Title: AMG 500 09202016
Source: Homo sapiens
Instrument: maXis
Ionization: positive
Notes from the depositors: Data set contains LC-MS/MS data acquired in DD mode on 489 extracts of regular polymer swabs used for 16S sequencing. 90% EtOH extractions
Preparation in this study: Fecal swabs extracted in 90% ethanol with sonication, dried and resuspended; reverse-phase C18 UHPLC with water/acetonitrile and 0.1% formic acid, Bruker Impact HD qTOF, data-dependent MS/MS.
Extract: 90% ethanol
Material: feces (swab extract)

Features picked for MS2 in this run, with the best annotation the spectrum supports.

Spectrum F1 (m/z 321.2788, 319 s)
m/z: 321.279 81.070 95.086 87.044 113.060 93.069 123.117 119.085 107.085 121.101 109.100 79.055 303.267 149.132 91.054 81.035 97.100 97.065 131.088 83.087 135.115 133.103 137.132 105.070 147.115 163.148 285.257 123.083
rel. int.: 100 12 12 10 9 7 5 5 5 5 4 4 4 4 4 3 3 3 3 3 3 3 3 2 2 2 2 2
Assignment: Ion formula C21H37O2+; adduct and structure open.
Peak assignments: 79.055 = C6H7+ | 81.070 = C6H9+ | 87.044 = C4H7O2+ | 91.054 = C7H7+ | 93.069 = C7H9+ | 95.086 = C7H11+ | 97.065 = C6H9O+ | 105.070 = C8H9+ | 107.085 = C8H11+ | 109.100 = C8H13+ | 113.060 = C6H9O2+ | 119.085 = C9H11+ | 121.101 = C9H13+ | 123.117 = C9H15+ (loss of C12H22O2) | 137.132 = C10H17+ (loss of C11H20O2) | 149.132 = C11H17+ (loss of C10H20O2) | 163.148 = C12H19+ (loss of C9H18O2) | 285.257 = C21H33+ (loss of 2 H2O) | 321.279 = precursor

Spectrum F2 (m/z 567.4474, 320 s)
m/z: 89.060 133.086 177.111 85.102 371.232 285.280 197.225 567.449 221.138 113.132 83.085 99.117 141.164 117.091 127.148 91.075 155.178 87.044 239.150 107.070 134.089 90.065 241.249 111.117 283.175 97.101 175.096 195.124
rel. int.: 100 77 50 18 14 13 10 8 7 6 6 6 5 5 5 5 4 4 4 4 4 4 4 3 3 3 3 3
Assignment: Ion C30H63O9+, likely [M+H]+ of C30H62O9; structure open. Likely class: Organooxygen compounds.
Peak assignments: 83.085 = C6H11+ | 85.102 = C6H13+ | 87.044 = C4H7O2+ | 89.060 = C4H9O2+ | 91.075 = C4H11O2+ | 99.117 = C7H15+ | 113.132 = C8H17+ | 117.091 = C6H13O2+ | 127.148 = C9H19+ | 133.086 = C6H13O3+ | 141.164 = C10H21+ | 197.225 = C14H29+ | 221.138 = C10H21O5+ | 285.280 = C18H37O2+ | 567.449 = precursor
Structure candidates for C30H62O9 [M+H]+, most likely first: CCCCCCCCCCCCCCOCCOCCOCCOCCOCCOCCOCCOCCO (0.49) | other (0.51)

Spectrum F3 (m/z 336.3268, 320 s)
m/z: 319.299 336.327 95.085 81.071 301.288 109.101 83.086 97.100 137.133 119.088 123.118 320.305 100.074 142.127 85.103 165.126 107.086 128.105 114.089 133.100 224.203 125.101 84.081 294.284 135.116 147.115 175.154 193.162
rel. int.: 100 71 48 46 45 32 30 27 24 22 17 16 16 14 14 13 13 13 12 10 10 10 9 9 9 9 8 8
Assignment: Ion formula C22H42NO+; adduct and structure open.
Peak assignments: 81.071 = C6H9+ | 83.086 = C6H11+ | 84.081 = C5H10N+ | 95.085 = C7H11+ | 107.086 = C8H11+ | 109.101 = C8H13+ | 137.133 = C10H17+ (loss of C12H25NO) | 301.288 = C22H37+ (loss of H2O + NH3) | 319.299 = C22H39O+ (loss of NH3) | 336.327 = precursor

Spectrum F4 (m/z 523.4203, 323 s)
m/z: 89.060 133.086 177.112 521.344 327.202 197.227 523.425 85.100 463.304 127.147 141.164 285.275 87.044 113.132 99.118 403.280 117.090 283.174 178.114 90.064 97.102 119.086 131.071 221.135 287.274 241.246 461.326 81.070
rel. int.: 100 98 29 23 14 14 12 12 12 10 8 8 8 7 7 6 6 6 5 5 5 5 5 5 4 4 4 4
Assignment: Ion C28H59O8+, likely [M+H]+ of C28H58O8; structure open. Likely class: Organooxygen compounds.
Peak assignments: 85.100 = C6H13+ | 87.044 = C4H7O2+ | 97.102 = C7H13+ | 113.132 = C8H17+ | 117.090 = C6H13O2+ | 119.086 = C9H11+ | 131.071 = C6H11O3+ | 141.164 = C10H21+ | 197.227 = C14H29+ | 283.174 = C12H27O7+ | 287.274 = C21H35+ | 327.202 = C14H31O8+ (loss of C14H28) | 523.425 = precursor
Structure candidates for C28H58O8 [M+H]+, most likely first: CCCCCCCCCCCCCCOCCOCCOCCOCCOCCOCCOCCO (0.37) | other (0.63)

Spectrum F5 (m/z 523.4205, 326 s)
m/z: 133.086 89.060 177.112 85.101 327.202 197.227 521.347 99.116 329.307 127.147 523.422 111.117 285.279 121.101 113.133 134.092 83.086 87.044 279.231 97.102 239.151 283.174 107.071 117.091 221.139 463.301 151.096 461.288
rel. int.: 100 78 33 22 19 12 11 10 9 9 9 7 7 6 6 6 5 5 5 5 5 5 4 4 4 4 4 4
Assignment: Ion C28H59O8+, likely [M+H]+ of C28H58O8; structure open. Likely class: Organooxygen compounds.
Peak assignments: 83.086 = C6H11+ | 85.101 = C6H13+ | 87.044 = C4H7O2+ | 99.116 = C7H15+ | 107.071 = C4H11O3+ | 111.117 = C8H15+ | 113.133 = C8H17+ | 117.091 = C6H13O2+ | 121.101 = C9H13+ | 197.227 = C14H29+ | 279.231 = C18H31O2+ | 283.174 = C12H27O7+ | 285.279 = C18H37O2+ | 327.202 = C14H31O8+ (loss of C14H28) | 523.422 = precursor
Structure candidates for C28H58O8 [M+H]+, most likely first: CCCCCCCCCCCCCCOCCOCCOCCOCCOCCOCCOCCO (0.45) | other (0.55)

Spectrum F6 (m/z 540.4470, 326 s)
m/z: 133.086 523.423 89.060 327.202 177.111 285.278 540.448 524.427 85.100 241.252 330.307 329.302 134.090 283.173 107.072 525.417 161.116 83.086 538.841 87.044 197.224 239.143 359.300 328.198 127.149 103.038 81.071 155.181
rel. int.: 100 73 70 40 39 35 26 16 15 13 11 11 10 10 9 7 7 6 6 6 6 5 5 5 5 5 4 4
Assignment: Ion C28H62NO8+, likely [M+NH4]+ of C28H58O8; structure open. Likely class: Organooxygen compounds.
Peak assignments: 83.086 = C6H11+ | 85.100 = C6H13+ | 87.044 = C4H7O2+ | 127.149 = C9H19+ | 241.252 = C16H33O+ | 285.278 = C18H37O2+ | 327.202 = C14H31O8+ | 328.198 = C13H30NO8+ | 523.423 = C28H59O8+ (loss of NH3) | 540.448 = precursor
Structure candidates for C28H58O8 [M+NH4]+, most likely first: CCCCCCCCCCCCCCOCCOCCOCCOCCOCCOCCOCCO (0.52) | other (0.48)

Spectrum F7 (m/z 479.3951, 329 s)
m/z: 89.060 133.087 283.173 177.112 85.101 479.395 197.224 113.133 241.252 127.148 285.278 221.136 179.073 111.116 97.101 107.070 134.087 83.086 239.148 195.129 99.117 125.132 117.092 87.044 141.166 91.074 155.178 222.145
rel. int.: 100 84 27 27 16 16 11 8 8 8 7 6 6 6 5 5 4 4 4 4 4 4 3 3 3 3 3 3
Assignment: Ion C26H55O7+, likely [M+H]+ of C26H54O7; structure open. Likely class: Organooxygen compounds.
Peak assignments: 85.101 = C6H13+ | 97.101 = C7H13+ | 107.070 = C4H11O3+ | 111.116 = C8H15+ | 113.133 = C8H17+ | 127.148 = C9H19+ | 241.252 = C16H33O+ | 285.278 = C18H37O2+ (loss of C8H18O5) | 479.395 = precursor
Structure candidates for C26H54O7 [M+H]+, most likely first: 3,6,9,12,15,18-Hexaoxadotriacontan-1-ol, CCCCCCCCCCCCCCOCCOCCOCCOCCOCCOCCO (0.47) | other (0.53)

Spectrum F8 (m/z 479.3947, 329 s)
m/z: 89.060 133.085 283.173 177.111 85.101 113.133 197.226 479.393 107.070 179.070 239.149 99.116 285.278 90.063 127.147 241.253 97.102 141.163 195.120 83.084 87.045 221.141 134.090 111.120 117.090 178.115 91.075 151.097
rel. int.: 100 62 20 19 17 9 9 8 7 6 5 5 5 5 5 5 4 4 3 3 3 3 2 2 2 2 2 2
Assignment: Ion C26H55O7+, likely [M+H]+ of C26H54O7; structure open. Likely class: Organooxygen compounds.
Peak assignments: 85.101 = C6H13+ | 99.116 = C7H15+ | 107.070 = C4H11O3+ | 113.133 = C8H17+ | 127.147 = C9H19+ | 197.226 = C14H29+ | 239.149 = C10H23O6+ | 241.253 = C16H33O+ | 285.278 = C18H37O2+ (loss of C8H18O5) | 479.393 = precursor
Structure candidates for C26H54O7 [M+H]+, most likely first: 3,6,9,12,15,18-Hexaoxadotriacontan-1-ol, CCCCCCCCCCCCCCOCCOCCOCCOCCOCCOCCO (0.47) | other (0.53)

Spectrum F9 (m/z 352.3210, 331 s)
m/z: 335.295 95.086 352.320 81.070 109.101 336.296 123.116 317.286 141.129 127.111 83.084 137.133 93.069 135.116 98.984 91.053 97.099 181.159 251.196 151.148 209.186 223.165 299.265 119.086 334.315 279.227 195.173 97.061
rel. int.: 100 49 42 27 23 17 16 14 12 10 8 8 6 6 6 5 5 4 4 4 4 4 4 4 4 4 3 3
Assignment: Ion formula C22H42NO2+; adduct and structure open.
Peak assignments: 81.070 = C6H9+ | 93.069 = C7H9+ | 95.086 = C7H11+ | 109.101 = C8H13+ | 123.116 = C9H15+ | 127.111 = C8H15O+ | 137.133 = C10H17+ | 181.159 = C12H21O+ (loss of C10H21NO) | 335.295 = C22H39O2+ (loss of NH3) | 352.320 = precursor

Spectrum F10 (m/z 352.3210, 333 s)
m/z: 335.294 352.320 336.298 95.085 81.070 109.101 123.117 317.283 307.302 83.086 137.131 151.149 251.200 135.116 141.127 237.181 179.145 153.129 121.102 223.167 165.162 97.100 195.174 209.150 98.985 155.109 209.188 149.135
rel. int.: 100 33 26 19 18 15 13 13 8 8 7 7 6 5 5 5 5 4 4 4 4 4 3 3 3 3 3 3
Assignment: Ion formula C22H42NO2+; adduct and structure open.
Peak assignments: 81.070 = C6H9+ | 83.086 = C6H11+ | 95.085 = C7H11+ | 109.101 = C8H13+ | 123.117 = C9H15+ | 135.116 = C10H15+ | 141.127 = C9H17O+ | 251.200 = C16H27O2+ (loss of C6H15N) | 317.283 = C22H37O+ (loss of H2O + NH3) | 335.294 = C22H39O2+ (loss of NH3) | 352.320 = precursor

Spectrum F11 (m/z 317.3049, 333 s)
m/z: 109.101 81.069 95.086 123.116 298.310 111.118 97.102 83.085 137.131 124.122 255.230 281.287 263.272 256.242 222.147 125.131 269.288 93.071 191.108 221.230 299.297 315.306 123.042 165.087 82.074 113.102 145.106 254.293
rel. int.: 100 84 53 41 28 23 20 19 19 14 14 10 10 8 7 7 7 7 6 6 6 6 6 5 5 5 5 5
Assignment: Ion formula C19H41O3+; adduct and structure open. This ion alone may not settle the call.
Peak assignments: 81.069 = C6H9+ | 83.085 = C6H11+ | 93.071 = C7H9+ | 95.086 = C7H11+ | 109.101 = C8H13+ | 123.116 = C9H15+ (loss of C10H26O3)

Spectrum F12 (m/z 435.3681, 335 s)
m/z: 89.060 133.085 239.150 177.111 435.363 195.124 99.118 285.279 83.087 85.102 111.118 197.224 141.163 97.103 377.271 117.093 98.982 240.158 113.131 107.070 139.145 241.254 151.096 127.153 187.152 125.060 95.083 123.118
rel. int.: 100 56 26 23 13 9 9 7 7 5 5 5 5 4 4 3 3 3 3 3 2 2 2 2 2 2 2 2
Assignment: Ion C24H51O6+, likely [M+H]+ of C24H50O6; structure open. Likely class: Organooxygen compounds.
Peak assignments: 111.118 = C8H15+ | 141.163 = C10H21+ | 195.124 = C8H19O5+ | 239.150 = C10H23O6+ (loss of C14H28) | 285.279 = C18H37O2+ (loss of C6H14O4) | 435.363 = precursor
Structure candidates for C24H50O6 [M+H]+, most likely first: CCCCCCCCCCCCCCOCCOCCOCCOCCOCCO (0.47) | other (0.53)

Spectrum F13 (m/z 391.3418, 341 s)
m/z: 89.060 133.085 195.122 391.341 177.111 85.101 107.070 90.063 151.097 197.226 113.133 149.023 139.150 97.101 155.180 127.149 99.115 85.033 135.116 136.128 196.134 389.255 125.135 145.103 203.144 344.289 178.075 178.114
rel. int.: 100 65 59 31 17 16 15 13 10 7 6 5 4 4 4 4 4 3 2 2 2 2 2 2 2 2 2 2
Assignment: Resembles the [M+H]+ spectrum of 3,6,9,12-Tetraoxatetracosan-1-ol (CCCCCCCCCCCCOCCOCCOCCOCCO, m/z 363.3105); the precursor differs by +C2H4. Formula C22H46O5, [M+H]+. The link is tentative.
Peak assignments: 85.101 = C6H13+ | 97.101 = C7H13+ | 107.070 = C4H11O3+ | 113.133 = C8H17+ | 151.097 = C6H15O4+ | 195.122 = C8H19O5+ (loss of C14H28) | 197.226 = C14H29+ (loss of C8H18O5) | 391.341 = precursor

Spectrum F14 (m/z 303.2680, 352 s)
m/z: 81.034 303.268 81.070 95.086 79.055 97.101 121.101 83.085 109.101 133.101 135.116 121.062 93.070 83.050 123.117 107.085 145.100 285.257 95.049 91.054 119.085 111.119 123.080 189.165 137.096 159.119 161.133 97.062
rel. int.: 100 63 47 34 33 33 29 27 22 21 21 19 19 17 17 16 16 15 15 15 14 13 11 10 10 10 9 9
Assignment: Ion formula C21H35O+; adduct and structure open.
Peak assignments: 79.055 = C6H7+ | 81.034 = C5H5O+ | 81.070 = C6H9+ | 83.050 = C5H7O+ | 83.085 = C6H11+ | 91.054 = C7H7+ | 93.070 = C7H9+ | 95.049 = C6H7O+ | 95.086 = C7H11+ | 97.101 = C7H13+ | 107.085 = C8H11+ (loss of C13H24O) | 109.101 = C8H13+ (loss of C13H22O) | 119.085 = C9H11+ (loss of C12H24O) | 121.101 = C9H13+ (loss of C12H22O) | 123.080 = C8H11O+ (loss of C13H24) | 123.117 = C9H15+ (loss of C12H20O) | 133.101 = C10H13+ (loss of C11H22O) | 137.096 = C9H13O+ (loss of C12H22) | 145.100 = C11H13+ (loss of C10H22O) | 161.133 = C12H17+ (loss of C9H18O) | 285.257 = C21H33+ (loss of H2O) | 303.268 = precursor
Structure candidates for C21H34O [M+H]+, most likely first: 2-[(8Z,11Z)-heptadeca-8,11-dienyl]furan, CCCCCC=CCC=CCCCCCCCc1ccco1 (0.11) | other (0.89)

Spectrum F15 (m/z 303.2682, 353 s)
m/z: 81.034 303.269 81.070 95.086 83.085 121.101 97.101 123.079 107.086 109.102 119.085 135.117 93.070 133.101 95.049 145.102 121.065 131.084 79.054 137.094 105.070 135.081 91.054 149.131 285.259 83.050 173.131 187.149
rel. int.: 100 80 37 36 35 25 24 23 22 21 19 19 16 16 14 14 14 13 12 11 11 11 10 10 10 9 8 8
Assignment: Ion formula C21H35O+; adduct and structure open.
Peak assignments: 79.054 = C6H7+ | 81.034 = C5H5O+ | 81.070 = C6H9+ | 83.050 = C5H7O+ | 83.085 = C6H11+ | 91.054 = C7H7+ | 93.070 = C7H9+ | 95.049 = C6H7O+ | 95.086 = C7H11+ | 97.101 = C7H13+ | 105.070 = C8H9+ (loss of C13H26O) | 107.086 = C8H11+ (loss of C13H24O) | 109.102 = C8H13+ (loss of C13H22O) | 119.085 = C9H11+ (loss of C12H24O) | 121.065 = C8H9O+ (loss of C13H26) | 121.101 = C9H13+ (loss of C12H22O) | 133.101 = C10H13+ (loss of C11H22O) | 135.081 = C9H11O+ (loss of C12H24) | 135.117 = C10H15+ (loss of C11H20O) | 145.102 = C11H13+ (loss of C10H22O) | 187.149 = C14H19+ (loss of C7H16O) | 285.259 = C21H33+ (loss of H2O) | 303.269 = precursor
Structure candidates for C21H34O [M+H]+, most likely first: 2-[(8Z,11Z)-heptadeca-8,11-dienyl]furan, CCCCCC=CCC=CCCCCCCCc1ccco1 (0.11) | other (0.89)

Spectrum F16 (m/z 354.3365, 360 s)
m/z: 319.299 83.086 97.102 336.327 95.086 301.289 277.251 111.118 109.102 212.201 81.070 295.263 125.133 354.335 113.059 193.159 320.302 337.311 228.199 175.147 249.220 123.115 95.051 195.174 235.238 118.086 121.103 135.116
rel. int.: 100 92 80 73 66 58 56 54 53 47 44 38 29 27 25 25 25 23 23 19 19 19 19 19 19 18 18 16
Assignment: Ion formula C22H44NO2+; adduct and structure open.
Peak assignments: 81.070 = C6H9+ | 83.086 = C6H11+ | 95.086 = C7H11+ | 109.102 = C8H13+ | 111.118 = C8H15+ | 125.133 = C9H17+ | 135.116 = C10H15+ | 175.147 = C13H19+ (loss of C9H25NO2) | 193.159 = C13H21O+ (loss of C9H23NO) | 195.174 = C13H23O+ (loss of C9H21NO) | 212.201 = C13H26NO+ (loss of C9H18O) | 295.263 = C19H35O2+ (loss of C3H9N) | 301.289 = C22H37+ (loss of 2 H2O + NH3) | 319.299 = C22H39O+ (loss of H2O + NH3) | 336.327 = C22H42NO+ (loss of H2O) | 337.311 = C22H41O2+ (loss of NH3) | 354.335 = precursor

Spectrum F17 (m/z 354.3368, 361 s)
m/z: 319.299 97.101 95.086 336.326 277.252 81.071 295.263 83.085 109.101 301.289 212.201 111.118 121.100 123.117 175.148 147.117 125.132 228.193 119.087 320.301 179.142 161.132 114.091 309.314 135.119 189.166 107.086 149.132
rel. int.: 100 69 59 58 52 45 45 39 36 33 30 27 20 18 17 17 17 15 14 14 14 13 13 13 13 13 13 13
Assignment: Ion C22H44NO2+, likely [M+H]+ of C22H43NO2; structure open.
Peak assignments: 81.071 = C6H9+ | 83.085 = C6H11+ | 95.086 = C7H11+ | 97.101 = C7H13+ | 107.086 = C8H11+ | 109.101 = C8H13+ | 111.118 = C8H15+ | 114.091 = C6H12NO+ | 123.117 = C9H15+ | 125.132 = C9H17+ | 147.117 = C11H15+ | 149.132 = C11H17+ | 161.132 = C12H17+ (loss of C10H27NO2) | 175.148 = C13H19+ (loss of C9H25NO2) | 212.201 = C13H26NO+ (loss of C9H18O) | 277.252 = C19H33O+ (loss of C3H11NO) | 295.263 = C19H35O2+ (loss of C3H9N) | 301.289 = C22H37+ (loss of 2 H2O + NH3) | 309.314 = C21H41O+ (loss of CH3NO) | 319.299 = C22H39O+ (loss of H2O + NH3) | 336.326 = C22H42NO+ (loss of H2O)

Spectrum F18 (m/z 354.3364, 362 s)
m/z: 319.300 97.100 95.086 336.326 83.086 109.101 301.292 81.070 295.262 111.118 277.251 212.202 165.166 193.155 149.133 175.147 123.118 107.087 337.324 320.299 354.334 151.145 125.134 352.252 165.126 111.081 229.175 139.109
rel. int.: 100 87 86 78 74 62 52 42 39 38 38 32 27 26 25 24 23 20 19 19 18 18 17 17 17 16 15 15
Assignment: Ion formula C22H44NO2+; adduct and structure open.
Peak assignments: 81.070 = C6H9+ | 83.086 = C6H11+ | 95.086 = C7H11+ | 109.101 = C8H13+ | 111.081 = C7H11O+ | 111.118 = C8H15+ | 123.118 = C9H15+ | 149.133 = C11H17+ | 212.202 = C13H26NO+ (loss of C9H18O) | 295.262 = C19H35O2+ (loss of C3H9N) | 319.300 = C22H39O+ (loss of H2O + NH3) | 336.326 = C22H42NO+ (loss of H2O) | 354.334 = precursor

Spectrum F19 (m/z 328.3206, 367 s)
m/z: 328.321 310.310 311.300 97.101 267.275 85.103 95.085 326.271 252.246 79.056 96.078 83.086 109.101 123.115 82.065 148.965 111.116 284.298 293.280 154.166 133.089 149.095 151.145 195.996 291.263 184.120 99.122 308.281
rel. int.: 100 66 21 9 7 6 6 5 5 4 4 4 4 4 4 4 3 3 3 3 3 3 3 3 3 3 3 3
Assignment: Ion C20H42NO2+, likely [M+H]+ of C20H41NO2; structure open.
Peak assignments: 82.065 = C5H8N+ | 83.086 = C6H11+ | 95.085 = C7H11+ | 97.101 = C7H13+ | 109.101 = C8H13+ | 111.116 = C8H15+ | 310.310 = C20H40NO+ (loss of H2O) | 328.321 = precursor
Structure candidates for C20H41NO2 [M+H]+, most likely first: NAE 18:0, CCCCCCCCCCCCCCCCCC(=O)NCCO (0.26) | other (0.74)

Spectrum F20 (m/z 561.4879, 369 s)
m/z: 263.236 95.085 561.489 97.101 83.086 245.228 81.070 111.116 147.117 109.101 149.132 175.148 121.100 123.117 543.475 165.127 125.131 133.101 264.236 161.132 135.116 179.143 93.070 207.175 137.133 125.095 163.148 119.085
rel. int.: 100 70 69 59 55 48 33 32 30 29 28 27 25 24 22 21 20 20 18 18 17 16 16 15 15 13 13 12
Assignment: Ion formula C36H65O4+; adduct and structure open. Likely class: Fatty Acyls.
Peak assignments: 81.070 = C6H9+ | 83.086 = C6H11+ | 93.070 = C7H9+ | 95.085 = C7H11+ | 97.101 = C7H13+ | 109.101 = C8H13+ | 111.116 = C8H15+ | 119.085 = C9H11+ | 121.100 = C9H13+ | 123.117 = C9H15+ | 125.095 = C8H13O+ | 133.101 = C10H13+ | 135.116 = C10H15+ | 137.133 = C10H17+ | 147.117 = C11H15+ | 149.132 = C11H17+ | 161.132 = C12H17+ | 163.148 = C12H19+ | 165.127 = C11H17O+ | 175.148 = C13H19+ | 179.143 = C12H19O+ | 207.175 = C14H23O+ | 263.236 = C18H31O+ | 543.475 = C36H63O3+ (loss of H2O) | 561.489 = precursor

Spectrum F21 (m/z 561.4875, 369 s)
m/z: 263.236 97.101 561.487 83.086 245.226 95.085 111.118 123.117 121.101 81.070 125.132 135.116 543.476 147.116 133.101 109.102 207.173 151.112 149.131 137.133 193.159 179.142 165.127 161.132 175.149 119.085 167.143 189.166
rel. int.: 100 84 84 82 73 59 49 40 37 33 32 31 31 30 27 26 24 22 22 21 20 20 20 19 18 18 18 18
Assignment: Ion formula C36H65O4+; adduct and structure open. Likely class: Fatty Acyls.
Peak assignments: 81.070 = C6H9+ | 83.086 = C6H11+ | 95.085 = C7H11+ | 97.101 = C7H13+ | 109.102 = C8H13+ | 111.118 = C8H15+ | 119.085 = C9H11+ | 121.101 = C9H13+ | 123.117 = C9H15+ | 125.132 = C9H17+ | 133.101 = C10H13+ | 135.116 = C10H15+ | 137.133 = C10H17+ | 147.116 = C11H15+ | 149.131 = C11H17+ | 151.112 = C10H15O+ | 161.132 = C12H17+ | 165.127 = C11H17O+ | 167.143 = C11H19O+ | 175.149 = C13H19+ | 179.142 = C12H19O+ | 193.159 = C13H21O+ | 245.226 = C18H29+ | 263.236 = C18H31O+ | 543.476 = C36H63O3+ (loss of H2O) | 561.487 = precursor

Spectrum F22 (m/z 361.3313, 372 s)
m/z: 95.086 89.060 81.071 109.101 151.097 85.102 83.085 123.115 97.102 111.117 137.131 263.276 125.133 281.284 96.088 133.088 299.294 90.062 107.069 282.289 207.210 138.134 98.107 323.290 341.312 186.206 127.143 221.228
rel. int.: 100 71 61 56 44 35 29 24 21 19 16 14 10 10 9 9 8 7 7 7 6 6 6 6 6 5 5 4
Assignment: Ion C21H45O4+, likely [M+H]+ of C21H44O4; structure open.
Peak assignments: 81.071 = C6H9+ | 83.085 = C6H11+ | 85.102 = C6H13+ | 95.086 = C7H11+ | 97.102 = C7H13+ | 107.069 = C4H11O3+ | 109.101 = C8H13+ | 111.117 = C8H15+ | 125.133 = C9H17+ | 151.097 = C6H15O4+ | 281.284 = C19H37O+ (loss of C2H8O3) | 299.294 = C19H39O2+ (loss of C2H6O2)
Structure candidates for C21H44O4 [M+H]+, most likely first: 2-[2-(2-pentadecoxyethoxy)ethoxy]ethanol, CCCCCCCCCCCCCCCOCCOCCOCCO (0.45) | 2-[2-[2-(3,7,11-trimethyldodecoxy)ethoxy]ethoxy]ethanol, CC(C)CCCC(C)CCCC(C)CCOCCOCCOCCO (0.04) | CC(C)CCCCCCCCCCCCOCCOCCOCCO (in silico) (0.03) | other (0.48)
